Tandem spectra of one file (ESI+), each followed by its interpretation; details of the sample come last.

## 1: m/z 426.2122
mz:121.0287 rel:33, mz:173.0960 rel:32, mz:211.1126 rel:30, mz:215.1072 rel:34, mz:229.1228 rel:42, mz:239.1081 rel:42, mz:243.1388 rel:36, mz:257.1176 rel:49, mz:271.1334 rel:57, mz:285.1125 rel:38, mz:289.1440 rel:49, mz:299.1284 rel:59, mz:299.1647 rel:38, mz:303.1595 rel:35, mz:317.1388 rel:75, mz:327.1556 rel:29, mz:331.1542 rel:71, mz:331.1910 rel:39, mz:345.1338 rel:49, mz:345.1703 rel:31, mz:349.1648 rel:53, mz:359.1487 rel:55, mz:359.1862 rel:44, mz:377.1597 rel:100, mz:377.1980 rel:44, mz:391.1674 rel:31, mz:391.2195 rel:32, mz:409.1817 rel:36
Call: C21H32NO8+; most likely C21H28O8 as [M+NH4]+. No structure assigned. Retention 9.0 min.
Peaks: 121.0287 C7H5O2+; 173.0960 C12H13O+; 211.1126 C15H15O+; 215.1072 C14H15O2+; 229.1228 C15H17O2+; 243.1388 C16H19O2+; 289.1440 C17H21O4+; 299.1284 C18H19O4+; 299.1647 C19H23O3+; 303.1595 C18H23O4+; 317.1388 C18H21O5+; 331.1542 C19H23O5+; 331.1910 C20H27O4+; 345.1338 C19H21O6+; 345.1703 C20H25O5+; 349.1648 C19H25O6+; 377.1597 C20H25O7+

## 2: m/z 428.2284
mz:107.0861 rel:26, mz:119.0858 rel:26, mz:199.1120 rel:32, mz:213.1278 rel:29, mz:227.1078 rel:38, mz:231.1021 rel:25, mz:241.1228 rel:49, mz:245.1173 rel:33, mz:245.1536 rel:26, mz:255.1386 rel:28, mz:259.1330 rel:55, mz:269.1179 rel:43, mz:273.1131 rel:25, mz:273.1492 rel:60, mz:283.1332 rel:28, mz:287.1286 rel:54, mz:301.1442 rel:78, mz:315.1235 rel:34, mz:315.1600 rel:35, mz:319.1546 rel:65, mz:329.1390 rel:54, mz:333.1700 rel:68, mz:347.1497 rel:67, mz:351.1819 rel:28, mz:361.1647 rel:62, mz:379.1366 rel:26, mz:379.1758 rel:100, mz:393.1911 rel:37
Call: C21H34NO8+; most likely C21H30O8 as [M+NH4]+. No structure assigned. Retention 9.0 min.
Peaks: 107.0861 C8H11+; 119.0858 C9H11+; 199.1120 C14H15O+; 213.1278 C15H17O+; 227.1078 C15H15O2+; 231.1021 C14H15O3+; 245.1536 C16H21O2+; 283.1332 C18H19O3+; 301.1442 C18H21O4+; 315.1235 C18H19O5+; 315.1600 C19H23O4+; 319.1546 C18H23O5+; 329.1390 C19H21O5+; 333.1700 C19H25O5+; 347.1497 C19H23O6+; 351.1819 C19H27O6+; 361.1647 C20H25O6+; 379.1758 C20H27O7+; 393.1911 C21H29O7+

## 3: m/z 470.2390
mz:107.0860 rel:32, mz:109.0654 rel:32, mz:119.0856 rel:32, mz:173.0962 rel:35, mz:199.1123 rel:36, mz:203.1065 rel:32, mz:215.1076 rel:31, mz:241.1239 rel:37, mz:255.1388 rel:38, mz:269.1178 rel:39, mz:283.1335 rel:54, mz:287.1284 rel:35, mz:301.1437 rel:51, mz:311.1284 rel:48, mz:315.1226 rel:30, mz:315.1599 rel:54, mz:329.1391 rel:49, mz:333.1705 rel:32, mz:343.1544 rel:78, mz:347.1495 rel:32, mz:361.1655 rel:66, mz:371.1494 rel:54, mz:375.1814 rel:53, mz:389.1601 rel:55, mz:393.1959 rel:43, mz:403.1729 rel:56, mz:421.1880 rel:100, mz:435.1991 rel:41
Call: C23H36NO9+; most likely C23H32O9 as [M+NH4]+. No structure assigned. Retention 9.1 min.
Peaks: 107.0860 C8H11+; 109.0654 C7H9O+; 119.0856 C9H11+; 173.0962 C12H13O+; 199.1123 C14H15O+; 203.1065 C13H15O2+; 215.1076 C14H15O2+; 241.1239 C16H17O2+; 255.1388 C17H19O2+; 333.1705 C19H25O5+; 343.1544 C20H23O5+; 361.1655 C20H25O6+; 371.1494 C21H23O6+; 375.1814 C21H27O6+; 389.1601 C21H25O7+; 421.1880 C22H29O8+

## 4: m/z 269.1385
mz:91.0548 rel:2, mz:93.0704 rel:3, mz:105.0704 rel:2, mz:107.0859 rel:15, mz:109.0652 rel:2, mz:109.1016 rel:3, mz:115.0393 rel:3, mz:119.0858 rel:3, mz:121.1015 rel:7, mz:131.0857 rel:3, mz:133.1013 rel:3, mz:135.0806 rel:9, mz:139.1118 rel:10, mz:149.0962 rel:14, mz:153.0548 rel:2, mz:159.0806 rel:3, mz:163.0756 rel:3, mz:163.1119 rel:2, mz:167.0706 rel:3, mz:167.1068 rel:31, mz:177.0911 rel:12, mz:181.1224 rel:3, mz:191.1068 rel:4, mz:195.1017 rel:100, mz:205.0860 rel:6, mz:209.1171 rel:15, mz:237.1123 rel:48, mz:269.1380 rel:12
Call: Composition C14H21O5+; not identified further. Retention 9.0 min.
Peaks: 107.0859 C8H11+; 121.1015 C9H13+; 135.0806 C9H11O+; 139.1118 C9H15O+; 149.0962 C10H13O+; 167.1068 C10H15O2+; 177.0911 C11H13O2+; 195.1017 C11H15O3+; 205.0860 C12H13O3+; 209.1171 C12H17O3+; 237.1123 C13H17O4+; 269.1380 C14H21O5+ precursor

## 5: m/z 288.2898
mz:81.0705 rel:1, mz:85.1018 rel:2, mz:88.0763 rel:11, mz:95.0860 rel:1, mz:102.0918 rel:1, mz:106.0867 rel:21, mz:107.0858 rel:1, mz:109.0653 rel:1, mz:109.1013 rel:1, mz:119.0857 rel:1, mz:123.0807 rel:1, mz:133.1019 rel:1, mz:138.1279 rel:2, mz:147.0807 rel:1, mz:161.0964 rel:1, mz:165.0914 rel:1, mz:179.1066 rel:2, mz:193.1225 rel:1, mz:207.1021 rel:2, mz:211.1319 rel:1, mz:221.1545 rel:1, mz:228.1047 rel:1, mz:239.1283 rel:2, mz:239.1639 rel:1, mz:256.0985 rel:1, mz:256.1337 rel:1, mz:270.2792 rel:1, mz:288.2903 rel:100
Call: Composition C17H38NO2+; not identified further. Retention 9.0 min.
Peaks: 81.0705 C6H9+; 85.1018 C6H13+; 107.0858 C8H11+; 109.1013 C8H13+; 270.2792 C17H36NO+; 288.2903 C17H38NO2+ precursor

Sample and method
Source given for the study: environmental samples
MS platform: Q Exactive
Material: seawater dissolved organic matter
Setting: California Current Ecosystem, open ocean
Extract: solid-phase extraction, PPL cartridge
Dataset: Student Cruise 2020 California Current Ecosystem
Tags: DOM, Ocean, CCE
Repository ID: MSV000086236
